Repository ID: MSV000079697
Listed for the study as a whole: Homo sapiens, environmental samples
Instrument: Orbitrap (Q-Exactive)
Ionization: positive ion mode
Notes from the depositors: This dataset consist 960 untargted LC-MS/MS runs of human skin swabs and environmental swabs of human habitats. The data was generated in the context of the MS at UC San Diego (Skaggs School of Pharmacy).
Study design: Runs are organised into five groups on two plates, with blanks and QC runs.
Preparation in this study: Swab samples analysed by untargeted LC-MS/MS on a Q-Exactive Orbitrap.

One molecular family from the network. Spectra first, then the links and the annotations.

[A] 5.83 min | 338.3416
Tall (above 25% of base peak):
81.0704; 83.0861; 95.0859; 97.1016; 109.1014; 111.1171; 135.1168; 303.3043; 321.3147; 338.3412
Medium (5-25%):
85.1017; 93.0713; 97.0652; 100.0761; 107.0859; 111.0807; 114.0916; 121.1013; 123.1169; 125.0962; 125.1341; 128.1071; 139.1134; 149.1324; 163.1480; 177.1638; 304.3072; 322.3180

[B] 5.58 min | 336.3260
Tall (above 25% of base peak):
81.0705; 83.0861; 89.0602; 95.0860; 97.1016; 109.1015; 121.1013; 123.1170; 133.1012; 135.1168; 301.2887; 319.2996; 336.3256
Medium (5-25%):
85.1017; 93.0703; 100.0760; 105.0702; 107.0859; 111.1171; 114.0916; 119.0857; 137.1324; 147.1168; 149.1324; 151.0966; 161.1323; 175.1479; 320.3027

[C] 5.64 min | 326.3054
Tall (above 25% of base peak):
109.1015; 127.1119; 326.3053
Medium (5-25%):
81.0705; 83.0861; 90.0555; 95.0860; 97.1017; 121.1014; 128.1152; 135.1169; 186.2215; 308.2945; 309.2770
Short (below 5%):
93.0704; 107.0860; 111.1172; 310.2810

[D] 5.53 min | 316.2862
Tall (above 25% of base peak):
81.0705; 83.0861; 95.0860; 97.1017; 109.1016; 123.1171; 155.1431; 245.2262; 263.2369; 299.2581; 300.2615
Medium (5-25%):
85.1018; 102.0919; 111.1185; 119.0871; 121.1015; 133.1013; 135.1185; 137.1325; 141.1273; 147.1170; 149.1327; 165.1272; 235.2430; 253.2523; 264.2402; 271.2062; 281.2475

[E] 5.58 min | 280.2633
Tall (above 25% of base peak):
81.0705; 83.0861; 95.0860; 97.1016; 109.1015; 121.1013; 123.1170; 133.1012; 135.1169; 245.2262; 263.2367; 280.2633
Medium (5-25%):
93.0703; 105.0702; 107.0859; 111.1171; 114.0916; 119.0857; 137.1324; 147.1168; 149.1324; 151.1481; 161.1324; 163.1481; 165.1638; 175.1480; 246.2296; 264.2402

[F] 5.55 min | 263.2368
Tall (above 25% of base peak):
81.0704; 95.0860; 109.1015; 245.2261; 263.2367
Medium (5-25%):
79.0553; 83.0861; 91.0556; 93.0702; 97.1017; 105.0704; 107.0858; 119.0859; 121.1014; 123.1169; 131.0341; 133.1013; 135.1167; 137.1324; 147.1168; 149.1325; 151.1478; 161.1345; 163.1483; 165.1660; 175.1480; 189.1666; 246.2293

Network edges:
B - E: 56.0627 (+C4H8)
E - F: 17.0266 (+H3N)
A - E: 58.0783 (+C4H10)
D - E: 36.0229 (+H4O2)
C - E: 46.0421 (+C2H6O)

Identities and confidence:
B: Fragments: 319.2996 C22H39O+, 95.0860 C7H11+, 81.0705 C6H9+. Likely formula C22H41NO ([M+H]+, ion C22H42NO+).
E: Fragments: 263.2367 C18H31O+, 95.0860 C7H11+, 81.0705 C6H9+. The ion is C18H34NO+. Likely class: Fatty Acyls.
F: The ion is C18H31O+. Likely class: Fatty Acyls.
A: The ion is C22H44NO+. Likely class: Fatty Acyls.
D: Peaks explained: 299.2581 C18H35O3+, 263.2369 C18H31O+, 97.1017 C7H13+, 95.0860 C7H11+, 83.0861 C6H11+, 81.0705 C6H9+. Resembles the [M+H]+ spectrum of Heptadecanoyl Ethanolamide (CCCCCCCCCCCCCCCCC(=O)NCCO, m/z 314.3054); the precursor differs by +O -CH2. (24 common, 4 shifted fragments) That gives C18H37NO3 ([M+H]+). The scaffold is a hypothesis.
C: Fragments: 127.1119 C8H15O+, 109.1015 C8H13+, 95.0860 C7H11+, 83.0861 C6H11+. The ion is C20H40NO2+.
